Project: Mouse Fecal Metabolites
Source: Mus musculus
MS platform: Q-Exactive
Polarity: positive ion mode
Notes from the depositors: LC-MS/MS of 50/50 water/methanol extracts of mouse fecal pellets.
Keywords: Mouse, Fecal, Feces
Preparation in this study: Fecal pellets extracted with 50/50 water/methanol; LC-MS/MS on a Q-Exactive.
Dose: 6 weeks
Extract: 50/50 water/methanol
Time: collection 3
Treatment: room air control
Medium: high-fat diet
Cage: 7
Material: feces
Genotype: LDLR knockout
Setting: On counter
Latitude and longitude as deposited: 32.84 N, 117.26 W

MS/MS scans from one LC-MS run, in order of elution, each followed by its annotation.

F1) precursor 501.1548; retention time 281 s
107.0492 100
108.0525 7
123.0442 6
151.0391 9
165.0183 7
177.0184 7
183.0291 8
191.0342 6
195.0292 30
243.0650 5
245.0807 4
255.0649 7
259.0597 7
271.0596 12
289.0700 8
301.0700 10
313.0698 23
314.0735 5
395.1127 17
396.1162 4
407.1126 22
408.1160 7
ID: Assigned ions: 407.1126 C23H19O7+, 395.1127 C22H19O7+, 313.0698 C17H13O6+, 271.0596 C15H11O5+, 195.0292 C9H7O5+, 107.0492 C7H7O+. C29H25O8+; most likely C29H24O8 as [M+H]+. No structure assigned. Class: Diarylheptanoids.
Chance of each structure for C29H24O8 [M+H]+: gericudranin D, O=C1c2c(O)c(Cc3ccc(O)cc3)c(O)c(Cc3ccc(O)cc3)c2OC(c2ccc(O)cc2)C1O (0.13); not listed (0.87)

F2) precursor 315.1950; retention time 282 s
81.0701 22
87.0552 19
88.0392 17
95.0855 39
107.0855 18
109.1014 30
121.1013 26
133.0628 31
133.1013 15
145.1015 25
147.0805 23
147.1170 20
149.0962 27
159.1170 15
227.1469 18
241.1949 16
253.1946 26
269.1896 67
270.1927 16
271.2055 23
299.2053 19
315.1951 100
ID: Fragment formulas: 269.1896 C19H25O+, 253.1946 C19H25+, 149.0962 C10H13O+, 121.1013 C9H13+, 109.1014 C8H13+, 95.0855 C7H11+. The ion is C20H27O3+.

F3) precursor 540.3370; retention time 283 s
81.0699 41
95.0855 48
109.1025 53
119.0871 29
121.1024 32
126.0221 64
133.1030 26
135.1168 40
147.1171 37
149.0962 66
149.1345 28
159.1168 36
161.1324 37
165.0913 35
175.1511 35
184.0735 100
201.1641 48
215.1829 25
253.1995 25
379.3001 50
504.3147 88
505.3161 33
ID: Assigned ions: 504.3147 C29H46NO4S+, 149.0962 C10H13O+. Best formula C29H49NO6S as [M+H]+; not identified further.

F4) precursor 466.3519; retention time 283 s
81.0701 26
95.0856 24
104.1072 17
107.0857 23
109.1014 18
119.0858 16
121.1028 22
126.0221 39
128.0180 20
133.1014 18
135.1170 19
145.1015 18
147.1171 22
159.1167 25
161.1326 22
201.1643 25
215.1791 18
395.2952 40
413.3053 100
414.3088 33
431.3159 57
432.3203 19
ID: Peaks explained: 431.3159 C27H43O4+, 413.3053 C27H41O3+, 395.2952 C27H39O2+, 201.1643 C15H21+, 159.1167 C12H15+, 81.0701 C6H9+. Ion formula probably C27H48NO5+. Class: Steroids and steroid derivatives.

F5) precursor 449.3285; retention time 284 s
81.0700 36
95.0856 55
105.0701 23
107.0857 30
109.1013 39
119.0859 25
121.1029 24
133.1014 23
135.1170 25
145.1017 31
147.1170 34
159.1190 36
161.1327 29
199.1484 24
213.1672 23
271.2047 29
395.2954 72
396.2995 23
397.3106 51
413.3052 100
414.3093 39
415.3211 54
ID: The ion is C27H45O5+. Class: Steroids and steroid derivatives.

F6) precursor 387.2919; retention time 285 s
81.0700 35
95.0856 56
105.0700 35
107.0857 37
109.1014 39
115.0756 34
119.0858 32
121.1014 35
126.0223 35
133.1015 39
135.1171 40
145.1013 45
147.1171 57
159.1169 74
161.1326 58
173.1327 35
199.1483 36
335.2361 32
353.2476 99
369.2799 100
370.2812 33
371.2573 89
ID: Fragment formulas: 371.2573 C24H35O3+, 369.2799 C25H37O2+, 353.2476 C24H33O2+, 161.1326 C12H17+, 159.1169 C12H15+, 147.1171 C11H15+. The ion is C25H39O3+. Class: Steroids and steroid derivatives.

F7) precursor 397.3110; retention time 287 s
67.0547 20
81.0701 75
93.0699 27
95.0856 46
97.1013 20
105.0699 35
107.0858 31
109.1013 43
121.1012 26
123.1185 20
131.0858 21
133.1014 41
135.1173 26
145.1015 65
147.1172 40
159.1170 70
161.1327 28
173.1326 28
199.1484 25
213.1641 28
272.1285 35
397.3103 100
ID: Peaks explained: 159.1170 C12H15+, 145.1015 C11H13+, 133.1014 C10H13+, 109.1013 C8H13+, 95.0856 C7H11+, 81.0701 C6H9+. The ion is C27H41O2+. Class: Steroids and steroid derivatives.

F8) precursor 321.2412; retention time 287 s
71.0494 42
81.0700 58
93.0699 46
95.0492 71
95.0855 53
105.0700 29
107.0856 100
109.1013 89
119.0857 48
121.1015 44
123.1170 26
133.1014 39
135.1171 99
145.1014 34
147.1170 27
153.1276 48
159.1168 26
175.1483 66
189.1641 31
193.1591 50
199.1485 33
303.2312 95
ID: Assigned ions: 303.2312 C20H31O2+, 135.1171 C10H15+, 107.0856 C8H11+. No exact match. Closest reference: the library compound, CC(C=O)=CCCC(C)C1CCC(C)C12CC=C(C)C(O)C2 ([M+H-H2O]+ 287.2369), shifted by +34.0055 (+H2O2). That gives C20H33O3+. The formula is firmer than the structure.

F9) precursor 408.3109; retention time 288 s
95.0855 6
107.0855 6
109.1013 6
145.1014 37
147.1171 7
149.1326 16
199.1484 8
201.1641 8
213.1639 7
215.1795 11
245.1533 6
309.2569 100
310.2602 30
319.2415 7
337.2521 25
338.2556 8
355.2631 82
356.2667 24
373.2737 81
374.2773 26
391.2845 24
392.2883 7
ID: Main product ions: 355.2631 C24H35O2+, 309.2569 C23H33+. Formula C24H38O4, ion [M+NH4]+. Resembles 12-Ketolithocholic acid (C12CCC3C(CC(=O)C4(C)C(C(C)CCC(=O)O)CCC34)C1(C)CCC(O)C2) but not peak for peak; possibly an isomer.

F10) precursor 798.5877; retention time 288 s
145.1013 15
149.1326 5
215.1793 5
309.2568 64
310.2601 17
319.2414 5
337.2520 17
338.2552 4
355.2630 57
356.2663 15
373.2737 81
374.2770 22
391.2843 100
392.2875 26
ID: The ion is C48H80NO8+. Another ion of the same compound would help confirm this.

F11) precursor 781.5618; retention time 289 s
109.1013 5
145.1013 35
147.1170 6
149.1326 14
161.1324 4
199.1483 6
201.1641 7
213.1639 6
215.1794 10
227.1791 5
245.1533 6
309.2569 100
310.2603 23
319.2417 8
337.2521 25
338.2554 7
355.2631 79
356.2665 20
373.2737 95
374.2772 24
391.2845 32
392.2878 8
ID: Fragment formulas: 373.2737 C24H37O3+, 355.2631 C24H35O2+, 309.2569 C23H33+. The ion is C48H77O8+. Class: Steroids and steroid derivatives.

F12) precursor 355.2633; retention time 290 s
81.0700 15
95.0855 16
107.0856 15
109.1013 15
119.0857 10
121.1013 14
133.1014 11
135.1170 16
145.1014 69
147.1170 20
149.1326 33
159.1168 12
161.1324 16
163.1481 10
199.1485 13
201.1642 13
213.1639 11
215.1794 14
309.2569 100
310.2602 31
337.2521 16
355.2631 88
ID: Fragment formulas: 309.2569 C23H33+, 149.1326 C11H17+, 145.1014 C11H13+. The ion is C24H35O2+. Class: Steroids and steroid derivatives. Possibly formed in the source.
